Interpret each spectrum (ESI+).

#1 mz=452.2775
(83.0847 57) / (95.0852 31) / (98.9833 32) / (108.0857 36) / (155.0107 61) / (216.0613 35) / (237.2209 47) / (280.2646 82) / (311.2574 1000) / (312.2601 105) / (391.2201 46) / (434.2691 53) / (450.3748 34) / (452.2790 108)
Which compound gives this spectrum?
[M+H]+ of LPE 16:1, C21H42NO7P (rule-based lipid annotation). RT 227 s.
Peak formulas, by exact mass: 452.2790 C21H43NO7P+ precursor; 311.2574 C19H35O3+; 237.2209 C16H29O+; 155.0107 C3H8O5P+; 83.0847 C6H11+

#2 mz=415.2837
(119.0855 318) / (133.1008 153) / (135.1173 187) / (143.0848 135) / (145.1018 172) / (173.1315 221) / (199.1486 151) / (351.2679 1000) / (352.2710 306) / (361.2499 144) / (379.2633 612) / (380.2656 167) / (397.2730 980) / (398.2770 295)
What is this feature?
Ion C26H39O4+, likely [M+H]+ of C26H38O4; structure open. RT 228 s.
Peak formulas, by exact mass: 397.2730 C26H37O3+ loss of H2O; 379.2633 C26H35O2+ loss of 2 H2O; 361.2499 C26H33O+ loss of 3 H2O; 351.2679 C25H35O+ loss of CH2O2 + H2O; 173.1315 C13H17+; 143.0848 C11H11+; 135.1173 C10H15+; 133.1008 C10H13+; 119.0855 C9H11+

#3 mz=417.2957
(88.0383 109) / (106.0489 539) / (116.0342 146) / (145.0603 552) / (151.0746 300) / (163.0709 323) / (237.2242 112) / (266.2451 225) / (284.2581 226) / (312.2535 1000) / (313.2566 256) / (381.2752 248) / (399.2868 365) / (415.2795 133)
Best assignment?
Ion C21H41N2O6+, likely [M+H]+ of C21H40N2O6; structure open. Class: Carboxylic acids and derivatives. RT 233 s.
Peak formulas, by exact mass: 312.2535 C18H34NO3+; 284.2581 C17H34NO2+; 163.0709 C5H11N2O4+; 151.0746 C9H11O2+; 145.0603 C5H9N2O3+; 116.0342 C4H6NO3+; 106.0489 C3H8NO3+; 88.0383 C3H6NO2+
Structure candidates for C21H40N2O6 [M+H]+, most likely first: CCCCCCCCCCCCCC(O)CC(=O)NCC(=O)NC(CO)C(=O)O (in silico) (20%); CC(C)CCCCCCCCCCC(O)CC(=O)NCC(=O)NC(CO)C(=O)O (in silico) (4%); not listed (76%)

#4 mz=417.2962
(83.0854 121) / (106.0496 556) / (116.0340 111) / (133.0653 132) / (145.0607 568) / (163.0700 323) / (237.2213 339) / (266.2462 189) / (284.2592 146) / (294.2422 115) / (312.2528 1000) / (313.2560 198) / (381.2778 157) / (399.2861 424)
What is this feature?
Ion C21H41N2O6+, likely [M+H]+ of C21H40N2O6; structure open. Class: Carboxylic acids and derivatives. RT 235 s.
Peak formulas, by exact mass: 312.2528 C18H34NO3+; 294.2422 C18H32NO2+; 266.2462 C17H32NO+; 237.2213 C16H29O+; 163.0700 C5H11N2O4+; 145.0607 C5H9N2O3+; 116.0340 C4H6NO3+; 106.0496 C3H8NO3+; 83.0854 C6H11+
Structure candidates for C21H40N2O6 [M+H]+, most likely first: CCCCCCCCCCCCCC(O)CC(=O)NCC(=O)NC(CO)C(=O)O (in silico) (20%); CC(C)CCCCCCCCCCC(O)CC(=O)NCC(=O)NC(CO)C(=O)O (in silico) (4%); not listed (76%)

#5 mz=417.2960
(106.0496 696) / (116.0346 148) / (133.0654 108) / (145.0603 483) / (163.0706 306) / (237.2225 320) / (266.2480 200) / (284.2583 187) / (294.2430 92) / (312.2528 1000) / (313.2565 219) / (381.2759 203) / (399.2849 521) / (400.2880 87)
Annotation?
Ion C21H41N2O6+, likely [M+H]+ of C21H40N2O6; structure open. Class: Carboxylic acids and derivatives. RT 236 s.
Peak formulas, by exact mass: 399.2849 C21H39N2O5+ loss of H2O; 312.2528 C18H34NO3+; 294.2430 C18H32NO2+; 284.2583 C17H34NO2+; 266.2480 C17H32NO+; 163.0706 C5H11N2O4+; 145.0603 C5H9N2O3+; 116.0346 C4H6NO3+; 106.0496 C3H8NO3+
Structure candidates for C21H40N2O6 [M+H]+, most likely first: CCCCCCCCCCCCCC(O)CC(=O)NCC(=O)NC(CO)C(=O)O (in silico) (20%); CC(C)CCCCCCCCCCC(O)CC(=O)NCC(=O)NC(CO)C(=O)O (in silico) (4%); not listed (76%)

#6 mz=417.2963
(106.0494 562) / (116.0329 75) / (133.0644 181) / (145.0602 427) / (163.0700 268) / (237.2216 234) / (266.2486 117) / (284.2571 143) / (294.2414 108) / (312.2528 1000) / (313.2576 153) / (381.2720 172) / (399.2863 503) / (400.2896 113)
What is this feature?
Ion C21H41N2O6+, likely [M+H]+ of C21H40N2O6; structure open. Class: Carboxylic acids and derivatives. RT 237 s.
Peak formulas, by exact mass: 381.2720 C21H37N2O4+ loss of 2 H2O; 312.2528 C18H34NO3+; 294.2414 C18H32NO2+; 284.2571 C17H34NO2+; 163.0700 C5H11N2O4+; 145.0602 C5H9N2O3+; 133.0644 C9H9O+; 116.0329 C4H6NO3+; 106.0494 C3H8NO3+
Structure candidates for C21H40N2O6 [M+H]+, most likely first: CCCCCCCCCCCCCC(O)CC(=O)NCC(=O)NC(CO)C(=O)O (in silico) (20%); CC(C)CCCCCCCCCCC(O)CC(=O)NCC(=O)NC(CO)C(=O)O (in silico) (4%); not listed (76%)

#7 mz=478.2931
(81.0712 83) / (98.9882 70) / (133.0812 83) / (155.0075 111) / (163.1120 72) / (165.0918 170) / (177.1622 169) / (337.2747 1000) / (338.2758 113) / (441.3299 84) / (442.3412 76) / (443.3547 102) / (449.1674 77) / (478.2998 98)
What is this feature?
[M+H]+ of LPE 18:2, C23H44NO7P (rule-based lipid annotation). RT 238 s.
Peak formulas, by exact mass: 177.1622 C13H21+; 163.1120 C11H15O+

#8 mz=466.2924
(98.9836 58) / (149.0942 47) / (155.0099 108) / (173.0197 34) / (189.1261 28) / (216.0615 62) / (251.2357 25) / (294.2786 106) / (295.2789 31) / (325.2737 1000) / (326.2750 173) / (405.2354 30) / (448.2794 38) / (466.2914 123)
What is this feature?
Level 3: LPE 17:1 | C22H44NO7P | [M+H]+. RT 241 s.
Peak formulas, by exact mass: 466.2914 C22H45NO7P+ precursor; 325.2737 C20H37O3+; 294.2786 C19H36NO+; 216.0615 C5H15NO6P+; 155.0099 C3H8O5P+; 98.9836 H4O4P+

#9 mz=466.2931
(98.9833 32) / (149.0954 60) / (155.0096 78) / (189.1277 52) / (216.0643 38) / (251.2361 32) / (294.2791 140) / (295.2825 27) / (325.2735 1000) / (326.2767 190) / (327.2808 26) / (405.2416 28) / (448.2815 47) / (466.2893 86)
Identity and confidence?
LPE 17:1, C22H44NO7P, [M+H]+; lysophosphatidylethanolamine by its class-specific fragments. RT 242 s.
Peak formulas, by exact mass: 466.2893 C22H45NO7P+ precursor; 448.2815 C22H43NO6P+ loss of H2O; 325.2735 C20H37O3+; 294.2791 C19H36NO+; 189.1277 C13H17O+; 155.0096 C3H8O5P+; 149.0954 C10H13O+

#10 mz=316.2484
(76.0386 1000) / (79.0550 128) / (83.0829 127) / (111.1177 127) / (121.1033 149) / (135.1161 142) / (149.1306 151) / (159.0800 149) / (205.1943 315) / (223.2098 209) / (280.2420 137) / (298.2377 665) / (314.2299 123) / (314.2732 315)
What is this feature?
The ion is C17H34NO4+. Class: Carboxylic acids and derivatives. RT 243 s.
Peak formulas, by exact mass: 298.2377 C17H32NO3+ loss of H2O; 205.1943 C15H25+; 159.0800 C11H11O+; 135.1161 C10H15+; 76.0386 C2H6NO2+

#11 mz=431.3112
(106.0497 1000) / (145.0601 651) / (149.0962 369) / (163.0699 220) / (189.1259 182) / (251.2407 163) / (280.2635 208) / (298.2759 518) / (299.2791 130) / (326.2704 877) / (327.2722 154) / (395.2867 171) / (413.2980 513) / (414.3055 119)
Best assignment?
Ion C22H43N2O6+, likely [M+H]+ of C22H42N2O6; structure open. Class: Carboxylic acids and derivatives. RT 248 s.
Peak formulas, by exact mass: 413.2980 C22H41N2O5+ loss of H2O; 280.2635 C18H34NO+; 189.1259 C13H17O+; 163.0699 C5H11N2O4+; 149.0962 C10H13O+; 145.0601 C5H9N2O3+; 106.0497 C3H8NO3+
Structure candidates for C22H42N2O6 [M+H]+, most likely first: N-3-hydroxy-13-methyl-hexadecanoyl glycyl-serine, CC(C)CCCCCCCCCCCC(O)CC(=O)NCC(=O)NC(CO)C(=O)O (46%); CCCCCCCCCCCCCCC(O)CC(=O)NCC(=O)NC(CO)C(=O)O (in silico) (4%); not listed (50%)

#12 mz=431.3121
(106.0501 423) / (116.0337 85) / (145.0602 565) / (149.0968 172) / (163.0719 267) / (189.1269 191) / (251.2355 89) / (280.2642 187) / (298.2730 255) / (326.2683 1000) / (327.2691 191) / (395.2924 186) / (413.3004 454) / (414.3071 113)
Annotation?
Ion C22H43N2O6+, likely [M+H]+ of C22H42N2O6; structure open. Class: Carboxylic acids and derivatives. RT 249 s.
Peak formulas, by exact mass: 413.3004 C22H41N2O5+ loss of H2O; 326.2683 C19H36NO3+; 298.2730 C18H36NO2+; 251.2355 C17H31O+; 189.1269 C13H17O+; 145.0602 C5H9N2O3+; 116.0337 C4H6NO3+; 106.0501 C3H8NO3+
Structure candidates for C22H42N2O6 [M+H]+, most likely first: N-3-hydroxy-13-methyl-hexadecanoyl glycyl-serine, CC(C)CCCCCCCCCCCC(O)CC(=O)NCC(=O)NC(CO)C(=O)O (46%); CCCCCCCCCCCCCCC(O)CC(=O)NCC(=O)NC(CO)C(=O)O (in silico) (4%); not listed (50%)

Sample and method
Species: Homo sapiens
Acquired on: maXis
Study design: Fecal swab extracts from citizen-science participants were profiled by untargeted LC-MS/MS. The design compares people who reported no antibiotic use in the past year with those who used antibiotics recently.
Extract: 90% ethanol
Material: feces (swab extract)
Method: RP C18 LC-MS/MS positive, maXis qTOF
Study: AMG 500 antibiotics 09222016
MassIVE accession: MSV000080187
